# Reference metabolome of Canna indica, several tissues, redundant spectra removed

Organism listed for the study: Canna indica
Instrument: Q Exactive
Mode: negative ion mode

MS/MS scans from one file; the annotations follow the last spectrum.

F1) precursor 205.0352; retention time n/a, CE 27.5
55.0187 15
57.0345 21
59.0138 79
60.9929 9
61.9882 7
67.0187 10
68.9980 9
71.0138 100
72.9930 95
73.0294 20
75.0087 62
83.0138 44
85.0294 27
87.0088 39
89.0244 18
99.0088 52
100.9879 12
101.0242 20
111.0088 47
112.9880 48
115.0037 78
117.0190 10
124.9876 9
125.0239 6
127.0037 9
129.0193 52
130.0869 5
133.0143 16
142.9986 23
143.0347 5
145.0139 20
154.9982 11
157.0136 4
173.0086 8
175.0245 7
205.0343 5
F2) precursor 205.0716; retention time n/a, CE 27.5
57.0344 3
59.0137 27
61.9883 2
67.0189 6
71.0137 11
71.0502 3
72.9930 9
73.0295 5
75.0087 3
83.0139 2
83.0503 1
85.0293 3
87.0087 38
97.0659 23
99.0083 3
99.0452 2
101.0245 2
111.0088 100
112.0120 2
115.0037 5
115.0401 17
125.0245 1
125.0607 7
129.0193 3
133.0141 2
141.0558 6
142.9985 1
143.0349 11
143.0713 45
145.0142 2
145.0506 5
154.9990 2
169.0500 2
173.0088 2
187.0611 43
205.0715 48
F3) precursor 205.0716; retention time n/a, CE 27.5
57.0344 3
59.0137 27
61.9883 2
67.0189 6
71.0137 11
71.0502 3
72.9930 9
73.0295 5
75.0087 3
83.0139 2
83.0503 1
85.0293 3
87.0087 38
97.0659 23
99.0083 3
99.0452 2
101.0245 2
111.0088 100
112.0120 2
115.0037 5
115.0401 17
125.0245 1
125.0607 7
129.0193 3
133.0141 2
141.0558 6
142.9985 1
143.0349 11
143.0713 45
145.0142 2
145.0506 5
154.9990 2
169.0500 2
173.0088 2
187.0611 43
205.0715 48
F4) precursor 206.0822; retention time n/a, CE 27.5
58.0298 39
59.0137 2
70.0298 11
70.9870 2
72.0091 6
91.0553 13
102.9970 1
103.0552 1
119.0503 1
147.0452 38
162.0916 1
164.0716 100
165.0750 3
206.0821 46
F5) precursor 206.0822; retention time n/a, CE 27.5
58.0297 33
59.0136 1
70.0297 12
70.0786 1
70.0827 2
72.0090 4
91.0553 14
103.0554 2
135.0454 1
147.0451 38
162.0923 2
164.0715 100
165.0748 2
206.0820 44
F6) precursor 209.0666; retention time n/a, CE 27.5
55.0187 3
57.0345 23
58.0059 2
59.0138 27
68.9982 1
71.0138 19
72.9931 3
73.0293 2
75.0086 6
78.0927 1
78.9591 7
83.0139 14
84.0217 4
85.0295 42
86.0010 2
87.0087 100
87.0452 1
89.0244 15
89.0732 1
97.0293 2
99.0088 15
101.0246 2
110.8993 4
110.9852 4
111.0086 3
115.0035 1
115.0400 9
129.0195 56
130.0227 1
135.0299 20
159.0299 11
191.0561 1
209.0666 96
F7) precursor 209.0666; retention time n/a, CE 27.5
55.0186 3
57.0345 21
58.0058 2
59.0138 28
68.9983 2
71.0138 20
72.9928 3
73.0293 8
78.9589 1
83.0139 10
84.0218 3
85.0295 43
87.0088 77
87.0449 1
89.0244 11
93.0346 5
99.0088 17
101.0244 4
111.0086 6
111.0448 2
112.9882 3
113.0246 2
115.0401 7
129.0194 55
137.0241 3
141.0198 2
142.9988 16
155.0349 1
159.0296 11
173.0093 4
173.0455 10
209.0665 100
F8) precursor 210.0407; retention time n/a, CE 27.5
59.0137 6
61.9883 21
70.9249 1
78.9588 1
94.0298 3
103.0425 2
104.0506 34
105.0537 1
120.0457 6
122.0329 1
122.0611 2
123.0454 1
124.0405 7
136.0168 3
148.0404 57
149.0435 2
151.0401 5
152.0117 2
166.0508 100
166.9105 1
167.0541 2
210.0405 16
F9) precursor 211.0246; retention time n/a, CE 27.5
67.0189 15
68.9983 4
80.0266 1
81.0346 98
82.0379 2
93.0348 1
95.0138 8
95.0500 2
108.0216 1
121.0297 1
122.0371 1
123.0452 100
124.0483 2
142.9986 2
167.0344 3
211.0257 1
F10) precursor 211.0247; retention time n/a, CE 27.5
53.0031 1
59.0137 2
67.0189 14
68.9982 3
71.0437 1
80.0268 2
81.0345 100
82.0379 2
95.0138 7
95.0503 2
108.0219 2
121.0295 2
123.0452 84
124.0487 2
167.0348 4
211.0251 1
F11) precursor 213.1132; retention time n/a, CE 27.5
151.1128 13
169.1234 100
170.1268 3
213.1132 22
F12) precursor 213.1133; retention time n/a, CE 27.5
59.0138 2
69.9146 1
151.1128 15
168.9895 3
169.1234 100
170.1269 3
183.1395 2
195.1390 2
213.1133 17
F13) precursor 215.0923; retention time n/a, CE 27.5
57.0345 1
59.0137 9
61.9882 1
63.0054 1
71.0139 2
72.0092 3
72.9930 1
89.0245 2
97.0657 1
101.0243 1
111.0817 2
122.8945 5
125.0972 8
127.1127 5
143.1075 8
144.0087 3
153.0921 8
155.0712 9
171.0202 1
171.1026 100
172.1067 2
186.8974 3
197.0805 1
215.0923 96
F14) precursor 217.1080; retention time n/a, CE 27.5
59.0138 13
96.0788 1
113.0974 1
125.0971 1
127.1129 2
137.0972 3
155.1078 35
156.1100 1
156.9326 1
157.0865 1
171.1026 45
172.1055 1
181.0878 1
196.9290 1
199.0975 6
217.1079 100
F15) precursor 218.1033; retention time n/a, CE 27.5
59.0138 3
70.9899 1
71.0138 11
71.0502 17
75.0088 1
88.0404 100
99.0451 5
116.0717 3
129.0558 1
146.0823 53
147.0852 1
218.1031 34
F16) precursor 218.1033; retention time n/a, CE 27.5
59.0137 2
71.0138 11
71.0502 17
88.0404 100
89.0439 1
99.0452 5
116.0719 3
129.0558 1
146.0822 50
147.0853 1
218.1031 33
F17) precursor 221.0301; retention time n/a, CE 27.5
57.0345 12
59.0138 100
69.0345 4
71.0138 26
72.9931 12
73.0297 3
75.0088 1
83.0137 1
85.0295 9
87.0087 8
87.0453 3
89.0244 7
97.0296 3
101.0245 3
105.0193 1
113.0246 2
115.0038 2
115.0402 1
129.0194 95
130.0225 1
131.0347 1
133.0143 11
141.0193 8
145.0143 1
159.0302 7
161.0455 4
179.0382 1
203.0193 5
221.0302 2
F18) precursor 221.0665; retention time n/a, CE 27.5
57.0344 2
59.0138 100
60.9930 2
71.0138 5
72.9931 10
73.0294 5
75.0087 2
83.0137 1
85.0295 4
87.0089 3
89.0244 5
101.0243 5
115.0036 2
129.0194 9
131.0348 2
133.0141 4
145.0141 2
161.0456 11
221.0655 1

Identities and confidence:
F1 (205.0352): The ion is C7H9O7-.
Peak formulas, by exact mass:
- 55.0187: C3H3O-
- 57.0345: C3H5O-
- 59.0138: C2H3O2-
- 60.9929: CHO3-
- 67.0187: C4H3O-
- 68.9980: C3HO2-
- 71.0138: C3H3O2-
- 72.9930: C2HO3-
- 73.0294: C3H5O2-
- 75.0087: C2H3O3-
- 83.0138: C4H3O2-
- 85.0294: C4H5O2-
- 87.0088: C3H3O3-
- 89.0244: C3H5O3-
- 99.0088: C4H3O3-
- 100.9879: C3HO4-
- 101.0242: C4H5O3-
- 111.0088: C5H3O3-
- 112.9880: C4HO4-
- 115.0037: C4H3O4-
- 117.0190: C4H5O4-
- 125.0239: C6H5O3-
- 127.0037: C5H3O4-
- 129.0193: C5H5O4-
- 133.0143: C4H5O5-
- 142.9986: C5H3O5-
- 143.0347: C6H7O4-
- 145.0139: C5H5O5-
- 175.0245: C6H7O6-
- 205.0343: C7H9O7- (precursor)
F2 (205.0716): C8H13O6-; most likely C8H14O6 as [M-H]-. No structure assigned.
Peak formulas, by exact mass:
- 59.0137: C2H3O2-
- 67.0189: C4H3O-
- 71.0137: C3H3O2-
- 72.9930: C2HO3-
- 73.0295: C3H5O2-
- 87.0087: C3H3O3-
- 97.0659: C6H9O-
- 111.0088: C5H3O3-
- 115.0037: C4H3O4-
- 115.0401: C5H7O3-
- 125.0607: C7H9O2-
- 141.0558: C7H9O3-
- 143.0349: C6H7O4-
- 143.0713: C7H11O3-
- 145.0506: C6H9O4-
- 187.0611: C8H11O5-
- 205.0715: C8H13O6- (precursor)
F3 (205.0716): C8H13O6-; most likely C8H14O6 as [M-H]-. No structure assigned.
Peak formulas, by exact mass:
- 59.0137: C2H3O2-
- 67.0189: C4H3O-
- 71.0137: C3H3O2-
- 72.9930: C2HO3-
- 73.0295: C3H5O2-
- 87.0087: C3H3O3-
- 97.0659: C6H9O-
- 111.0088: C5H3O3-
- 115.0037: C4H3O4-
- 115.0401: C5H7O3-
- 125.0607: C7H9O2-
- 141.0558: C7H9O3-
- 143.0349: C6H7O4-
- 143.0713: C7H11O3-
- 145.0506: C6H9O4-
- 187.0611: C8H11O5-
- 205.0715: C8H13O6- (precursor)
F4 (206.0822): Level 2: N-acetylphenylalanine | C11H13NO3 | [M-H]- | CC(=O)NC(Cc1ccccc1)C(=O)O.
Peak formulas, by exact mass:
- 58.0298: C2H4NO-
- 70.0298: C3H4NO-
- 72.0091: C2H2NO2-
- 91.0553: C7H7-
- 147.0452: C9H7O2-
- 164.0716: C9H10NO2-
- 206.0821: C11H12NO3- (precursor)
F5 (206.0822): The ion is C11H12NO3-. Class: Carboxylic acids and derivatives.
Peak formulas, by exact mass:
- 58.0297: C2H4NO-
- 70.0297: C3H4NO-
- 91.0553: C7H7-
- 147.0451: C9H7O2-
- 164.0715: C9H10NO2-
- 206.0820: C11H12NO3- (precursor)
F6 (209.0666): The ion is C7H13O7-.
Peak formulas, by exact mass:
- 57.0345: C3H5O-
- 59.0138: C2H3O2-
- 71.0138: C3H3O2-
- 75.0086: C2H3O3-
- 83.0139: C4H3O2-
- 85.0295: C4H5O2-
- 87.0087: C3H3O3-
- 89.0244: C3H5O3-
- 99.0088: C4H3O3-
- 115.0400: C5H7O3-
- 129.0195: C5H5O4-
- 135.0299: C4H7O5-
- 159.0299: C6H7O5-
- 209.0666: C7H13O7- (precursor)
F7 (209.0666): C7H13O7-; most likely C7H14O7 as [M-H]-. No structure assigned.
Ranked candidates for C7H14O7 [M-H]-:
- 2,4,5,6-tetrahydroxy-3-methoxyhexanoic acid, COC(C(O)C(=O)O)C(O)C(O)CO (in silico): 0.12
- COC(CO)C(O)C(O)C(O)C(=O)O (in silico): 0.03
- something else: 0.85
Peak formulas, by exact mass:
- 55.0186: C3H3O-
- 57.0345: C3H5O-
- 59.0138: C2H3O2-
- 71.0138: C3H3O2-
- 73.0293: C3H5O2-
- 83.0139: C4H3O2-
- 85.0295: C4H5O2-
- 87.0088: C3H3O3-
- 89.0244: C3H5O3-
- 93.0346: C6H5O-
- 99.0088: C4H3O3-
- 101.0244: C4H5O3-
- 111.0086: C5H3O3-
- 112.9882: C4HO4-
- 115.0401: C5H7O3-
- 129.0194: C5H5O4-
- 142.9988: C5H3O5-
- 159.0296: C6H7O5-
- 173.0455: C7H9O5-
- 209.0665: C7H13O7- (precursor)
F8 (210.0407): The ion is C9H8NO5-.
Peak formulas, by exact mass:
- 59.0137: C2H3O2-
- 104.0506: C7H6N-
- 120.0457: C7H6NO-
- 124.0405: C6H6NO2-
- 148.0404: C8H6NO2-
- 151.0401: C8H7O3-
- 166.0508: C8H8NO3-
- 210.0405: C9H8NO5- (precursor)
F9 (211.0246): C9H7O6-; most likely C9H8O6 as [M-H]-. No structure assigned.
Peak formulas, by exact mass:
- 67.0189: C4H3O-
- 81.0346: C5H5O-
- 95.0138: C5H3O2-
- 123.0452: C7H7O2-
- 211.0257: C9H7O6- (precursor)
F10 (211.0247): C9H7O6-; most likely C9H8O6 as [M-H]-. No structure assigned.
Peak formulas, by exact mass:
- 67.0189: C4H3O-
- 81.0345: C5H5O-
- 95.0138: C5H3O2-
- 123.0452: C7H7O2-
- 211.0251: C9H7O6- (precursor)
F11 (213.1132): The ion is C11H17O4-.
Peak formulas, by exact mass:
- 151.1128: C10H15O-
- 169.1234: C10H17O2-
- 213.1132: C11H17O4- (precursor)
F12 (213.1133): The ion is C11H17O4-.
Peak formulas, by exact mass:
- 151.1128: C10H15O-
- 169.1234: C10H17O2-
- 213.1133: C11H17O4- (precursor)
F13 (215.0923): C10H15O5-; most likely C10H16O5 as [M-H]-. No structure assigned.
Peak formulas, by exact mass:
- 59.0137: C2H3O2-
- 125.0972: C8H13O-
- 127.1127: C8H15O-
- 143.1075: C8H15O2-
- 153.0921: C9H13O2-
- 155.0712: C8H11O3-
- 171.1026: C9H15O3-
- 215.0923: C10H15O5- (precursor)
F14 (217.1080): The ion is C10H17O5-.
Peak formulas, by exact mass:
- 59.0138: C2H3O2-
- 127.1129: C8H15O-
- 137.0972: C9H13O-
- 155.1078: C9H15O2-
- 171.1026: C9H15O3-
- 199.0975: C10H15O4-
- 217.1079: C10H17O5- (precursor)
F15 (218.1033): [M-H]- of pantothenic acid (C9H17NO5); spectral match. CC(C)(CO)C(O)C(=O)NCCC(=O)O No standard was run, so an isomer is possible.
Peak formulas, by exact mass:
- 59.0138: C2H3O2- acetate or sugar cross-ring ion
- 71.0138: C3H3O2-
- 71.0502: C4H7O-
- 88.0404: C3H6NO2-
- 99.0451: C5H7O2-
- 116.0717: C5H10NO2-
- 129.0558: C6H9O3-
- 146.0823: C6H12NO3-
- 218.1031: C9H16NO5- (precursor)
F16 (218.1033): C9H17NO5, seen as [M-H]-. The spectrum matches pantothenic acid, CC(C)(CO)C(O)C(=O)NCCC(=O)O (MSI level 2).
Peak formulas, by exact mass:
- 59.0137: C2H3O2- acetate or sugar cross-ring ion
- 71.0138: C3H3O2-
- 71.0502: C4H7O-
- 88.0404: C3H6NO2-
- 99.0452: C5H7O2-
- 116.0719: C5H10NO2-
- 129.0558: C6H9O3-
- 146.0822: C6H12NO3-
- 218.1031: C9H16NO5- (precursor)
F17 (221.0301): C7H9O8-; most likely C7H10O8 as [M-H]-. No structure assigned.
Ranked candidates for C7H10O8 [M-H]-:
- 3-Deoxy-lyxo-heptulosaric acid, O=C(O)C1OC(O)(C(=O)O)CC(O)C1O: 0.04
- 2,3,4-trihydroxy-6-oxoheptanedioic acid, O=C(O)C(=O)CC(O)C(O)C(O)C(=O)O: 0.04
- 2,3,4,5-tetrahydroxy-6,7-dioxoheptanoic acid, O=CC(=O)C(O)C(O)C(O)C(O)C(=O)O: 0.03
- 3,4,5-trihydroxyoxane-2,6-dicarboxylic acid, O=C(O)C1OC(C(=O)O)C(O)C(O)C1O: 0.03
- something else: 0.86
Peak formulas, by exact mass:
- 57.0345: C3H5O-
- 59.0138: C2H3O2-
- 71.0138: C3H3O2-
- 72.9931: C2HO3-
- 85.0295: C4H5O2-
- 87.0087: C3H3O3-
- 89.0244: C3H5O3-
- 129.0194: C5H5O4-
- 133.0143: C4H5O5-
- 141.0193: C6H5O4-
- 159.0302: C6H7O5-
- 221.0302: C7H9O8- (precursor)
F18 (221.0665): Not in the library, but it fragments like Rhamnose (CC1OC(O)C(O)C(O)C1O) offset by +58.0055 = +C2H2O2. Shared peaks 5, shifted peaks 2. Ion C8H13O7-, neutral C8H14O7. The formula is firmer than the structure.
Peak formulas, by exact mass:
- 57.0344: C3H5O-
- 59.0138: C2H3O2-
- 71.0138: C3H3O2-
- 73.0294: C3H5O2-
- 83.0137: C4H3O2-
- 85.0295: C4H5O2-
- 89.0244: C3H5O3-
- 101.0243: C4H5O3-
- 115.0036: C4H3O4-
- 129.0194: C5H5O4-
- 131.0348: C5H7O4-
- 161.0456: C6H9O5-
- 221.0655: C8H13O7- (precursor)
